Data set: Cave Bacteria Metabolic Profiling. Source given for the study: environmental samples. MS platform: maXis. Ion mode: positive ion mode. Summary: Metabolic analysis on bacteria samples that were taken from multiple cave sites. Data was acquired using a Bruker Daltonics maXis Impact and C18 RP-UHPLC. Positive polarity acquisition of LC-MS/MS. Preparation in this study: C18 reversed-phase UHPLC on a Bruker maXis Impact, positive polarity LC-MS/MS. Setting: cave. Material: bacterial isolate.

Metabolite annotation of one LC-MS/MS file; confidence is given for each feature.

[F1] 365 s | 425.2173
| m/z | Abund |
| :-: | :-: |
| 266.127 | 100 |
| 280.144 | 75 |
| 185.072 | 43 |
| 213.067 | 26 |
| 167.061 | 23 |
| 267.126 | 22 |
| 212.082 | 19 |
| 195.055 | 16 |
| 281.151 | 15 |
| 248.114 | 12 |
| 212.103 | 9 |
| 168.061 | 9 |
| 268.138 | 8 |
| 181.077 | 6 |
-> Ion C23H29N4O4+, likely [M+H]+ of C23H28N4O4; structure open. Class: Carboxylic acids and derivatives.
Chance of each structure for C23H28N4O4 [M+H]+: CC(C)CC(NC(=O)c1cc2c(cn1)[nH]c1ccccc12)C(=O)NC(C(=O)O)C(C)C: 0.21; CCC(C)C(NC(=O)c1cc2c(cn1)[nH]c1ccccc12)C(=O)NC(C(=O)O)C(C)C: 0.19; something else: 0.60
Assigned peaks: 280.144 = C17H18N3O+ (C6H11NO3 lost); 267.126 = C15H15N4O+ (C8H14O3 lost); 266.127 = C16H16N3O+ (C7H13NO3 lost); 213.067 = C12H9N2O2+; 212.103 = C9H14N3O3+; 212.082 = C12H10N3O+; 195.055 = C12H7N2O+; 185.072 = C11H9N2O+; 181.077 = C12H9N2+; 167.061 = C11H7N2+

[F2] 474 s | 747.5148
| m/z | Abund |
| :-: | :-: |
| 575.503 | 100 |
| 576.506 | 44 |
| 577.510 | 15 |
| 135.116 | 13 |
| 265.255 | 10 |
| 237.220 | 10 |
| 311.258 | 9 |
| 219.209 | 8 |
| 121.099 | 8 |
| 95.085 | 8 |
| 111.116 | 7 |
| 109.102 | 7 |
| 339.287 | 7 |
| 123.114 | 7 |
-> Ion C40H76O10P+, likely [M+H]+ of C40H75O10P; structure open. Class: Glycerophospholipids.
Assigned peaks: 575.503 = C37H67O4+ (C3H9O6P lost); 339.287 = C21H39O3+; 311.258 = C19H35O3+; 265.255 = C18H33O+; 237.220 = C16H29O+; 219.209 = C16H27+; 135.116 = C10H15+; 111.116 = C8H15+; 109.102 = C8H13+; 95.085 = C7H11+

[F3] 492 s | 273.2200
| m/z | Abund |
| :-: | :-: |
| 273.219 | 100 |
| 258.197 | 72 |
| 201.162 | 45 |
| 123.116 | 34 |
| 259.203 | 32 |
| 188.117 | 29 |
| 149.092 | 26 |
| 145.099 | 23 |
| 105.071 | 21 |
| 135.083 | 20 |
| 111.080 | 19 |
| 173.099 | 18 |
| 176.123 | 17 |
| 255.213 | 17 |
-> Composition C19H29O+; not identified further.
Assigned peaks: 273.219 = precursor; 255.213 = C19H27+ (H2O lost); 201.162 = C15H21+ (C4H8O lost); 123.116 = C9H15+ (C10H14O lost); 111.080 = C7H11O+ (C12H18 lost); 105.071 = C8H9+ (C11H20O lost)

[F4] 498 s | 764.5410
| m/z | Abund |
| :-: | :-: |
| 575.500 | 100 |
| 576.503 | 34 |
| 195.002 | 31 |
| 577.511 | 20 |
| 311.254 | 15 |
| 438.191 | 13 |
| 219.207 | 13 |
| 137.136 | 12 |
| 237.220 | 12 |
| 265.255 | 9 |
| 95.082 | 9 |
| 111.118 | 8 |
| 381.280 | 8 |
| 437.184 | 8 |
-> Composition C40H79NO10P+; not identified further. Class: Glycerophospholipids.
Assigned peaks: 438.191 = C18H33NO9P+; 265.255 = C18H33O+; 237.220 = C16H29O+; 111.118 = C8H15+

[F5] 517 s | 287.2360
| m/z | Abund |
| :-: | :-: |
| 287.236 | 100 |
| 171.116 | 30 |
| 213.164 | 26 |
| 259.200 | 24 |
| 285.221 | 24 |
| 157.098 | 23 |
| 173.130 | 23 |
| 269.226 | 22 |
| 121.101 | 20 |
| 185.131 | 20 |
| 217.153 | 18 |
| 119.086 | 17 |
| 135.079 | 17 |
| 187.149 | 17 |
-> Composition C20H31O+; not identified further.
Assigned peaks: 287.236 = precursor; 269.226 = C20H29+ (H2O lost); 213.164 = C16H21+ (C4H10O lost); 187.149 = C14H19+ (C6H12O lost); 185.131 = C14H17+ (C6H14O lost); 171.116 = C13H15+ (C7H16O lost); 135.079 = C9H11O+ (C11H20 lost); 121.101 = C9H13+ (C11H18O lost); 119.086 = C9H11+ (C11H20O lost)

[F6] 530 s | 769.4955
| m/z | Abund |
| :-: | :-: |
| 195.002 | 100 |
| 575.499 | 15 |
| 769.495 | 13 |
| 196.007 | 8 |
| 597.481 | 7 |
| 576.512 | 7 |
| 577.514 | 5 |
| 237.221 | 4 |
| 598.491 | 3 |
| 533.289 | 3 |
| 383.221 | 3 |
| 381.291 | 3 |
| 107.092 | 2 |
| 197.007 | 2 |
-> Ion formula probably C40H75NaO10P+.
Assigned peaks: 769.495 = precursor; 195.002 = C3H9NaO6P+

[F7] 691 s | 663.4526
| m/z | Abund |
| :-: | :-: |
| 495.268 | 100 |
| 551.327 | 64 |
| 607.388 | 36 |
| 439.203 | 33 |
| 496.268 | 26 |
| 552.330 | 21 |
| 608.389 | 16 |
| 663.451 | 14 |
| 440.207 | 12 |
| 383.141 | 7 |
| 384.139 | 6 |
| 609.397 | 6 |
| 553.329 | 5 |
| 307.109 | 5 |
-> Tris(2,4-di-tert-butylphenyl)phosphate, C42H63O4P, [M+H]+, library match (level 2). SMILES CC(C)(C)c1ccc(OP(=O)(Oc2ccc(C(C)(C)C)cc2C(C)(C)C)Oc2ccc(C(C)(C)C)cc2C(C)(C)C)c(C(C)(C)C)c1.
Assigned peaks: 663.451 = precursor; 607.388 = C38H56O4P+ (C4H8 lost); 551.327 = C34H48O4P+ (C8H16 lost); 495.268 = C30H40O4P+ (C12H24 lost); 439.203 = C26H32O4P+; 383.141 = C22H24O4P+

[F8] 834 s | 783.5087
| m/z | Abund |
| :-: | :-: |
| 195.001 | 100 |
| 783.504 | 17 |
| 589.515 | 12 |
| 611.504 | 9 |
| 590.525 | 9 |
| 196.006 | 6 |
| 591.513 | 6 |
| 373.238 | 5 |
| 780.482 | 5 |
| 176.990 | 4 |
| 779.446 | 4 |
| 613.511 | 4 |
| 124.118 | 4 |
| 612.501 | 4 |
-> Ion C41H77NaO10P+, likely [M+Na]+ of C41H77O10P; structure open.

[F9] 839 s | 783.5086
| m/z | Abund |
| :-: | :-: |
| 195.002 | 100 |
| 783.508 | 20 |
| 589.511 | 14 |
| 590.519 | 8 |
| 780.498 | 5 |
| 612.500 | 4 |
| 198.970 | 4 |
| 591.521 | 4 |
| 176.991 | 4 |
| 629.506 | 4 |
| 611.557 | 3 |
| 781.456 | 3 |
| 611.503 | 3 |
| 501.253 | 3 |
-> Ion C41H77NaO10P+, likely [M+Na]+ of C41H77O10P; structure open. Class: Glycerophospholipids.
Assigned peaks: 783.508 = precursor; 195.002 = C3H9NaO6P+

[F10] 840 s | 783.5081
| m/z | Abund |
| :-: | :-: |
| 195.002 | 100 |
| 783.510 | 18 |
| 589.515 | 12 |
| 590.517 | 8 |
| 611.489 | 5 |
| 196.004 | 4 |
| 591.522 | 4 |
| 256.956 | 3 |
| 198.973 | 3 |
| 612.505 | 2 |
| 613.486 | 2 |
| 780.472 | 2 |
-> Ion C41H77NaO10P+, likely [M+Na]+ of C41H77O10P; structure open. Class: Glycerophospholipids.
